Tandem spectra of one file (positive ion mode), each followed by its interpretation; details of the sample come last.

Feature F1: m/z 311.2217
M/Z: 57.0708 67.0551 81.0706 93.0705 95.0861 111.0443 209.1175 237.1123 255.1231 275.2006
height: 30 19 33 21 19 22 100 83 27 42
Ion formula C18H31O4+; adduct and structure open. (p = 0.99). CE 27.5.
Peaks: 275.2006: C18H27O2+ (2 H2O lost); 209.1175: C12H17O3+; 111.0443: C6H7O2+; 95.0861: C7H11+; 93.0705: C7H9+; 81.0706: C6H9+; 67.0551: C5H7+; 57.0708: C4H9+

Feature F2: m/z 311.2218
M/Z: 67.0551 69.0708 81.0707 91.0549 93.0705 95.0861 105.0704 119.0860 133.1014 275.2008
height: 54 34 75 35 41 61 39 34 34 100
Ion formula C18H31O4+; adduct and structure open. (p = 1.00). CE 27.5.
Peaks: 275.2008: C18H27O2+ (2 H2O lost); 133.1014: C10H13+; 119.0860: C9H11+; 105.0704: C8H9+; 95.0861: C7H11+; 93.0705: C7H9+; 91.0549: C7H7+; 81.0707: C6H9+; 69.0708: C5H9+; 67.0551: C5H7+

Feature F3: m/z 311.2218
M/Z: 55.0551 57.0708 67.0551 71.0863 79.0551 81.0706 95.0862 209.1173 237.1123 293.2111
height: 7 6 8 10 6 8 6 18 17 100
Ion formula C18H31O4+; adduct and structure open. (p = 1.00). CE 27.5.
Peaks: 293.2111: C18H29O3+ (H2O lost); 209.1173: C12H17O3+; 95.0862: C7H11+; 81.0706: C6H9+; 79.0551: C6H7+; 71.0863: C5H11+; 67.0551: C5H7+; 57.0708: C4H9+; 55.0551: C4H7+

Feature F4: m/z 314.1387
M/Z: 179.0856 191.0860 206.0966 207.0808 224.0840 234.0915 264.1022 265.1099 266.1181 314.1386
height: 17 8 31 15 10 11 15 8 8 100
Ion C18H20NO4+, likely [M+H]+ of C18H19NO4; structure open. (p = 0.92). CE 27.5.
Peaks: 314.1386: precursor; 266.1181: C17H16NO2+ (CH4O2 lost); 265.1099: C17H15NO2+•; 264.1022: C17H14NO2+ (CH6O2 lost); 234.0915: C16H12NO+ (C2H8O3 lost); 224.0840: C15H12O2+•; 207.0808: C15H11O+; 206.0966: C15H12N+; 191.0860: C15H11+; 179.0856: C14H11+
Chance of each structure for C18H19NO4 [M+H]+: Erythrinine, COC1C=CC2=CCN3CC(O)c4cc5c(cc4C23C1)OCO5 (0.36); COC1C=CC2=CC[N+]3([O-])CCc4cc5c(cc4C23C1)OCO5 (0.25); other (0.39)

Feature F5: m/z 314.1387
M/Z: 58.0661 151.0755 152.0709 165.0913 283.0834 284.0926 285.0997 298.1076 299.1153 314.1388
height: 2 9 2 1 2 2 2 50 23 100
Ion C18H20NO4+, likely [M+H]+ of C18H19NO4; structure open. (p = 0.72). CE 27.5.
Peaks: 314.1388: precursor; 299.1153: C17H17NO4+•; 298.1076: C17H16NO4+ (CH4 lost); 152.0709: C8H10NO2+; 151.0755: C9H11O2+; 58.0661: C3H8N+

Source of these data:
Organism listed for the study: Erythrina variegata
Mass spectrometer: Q Exactive
Project: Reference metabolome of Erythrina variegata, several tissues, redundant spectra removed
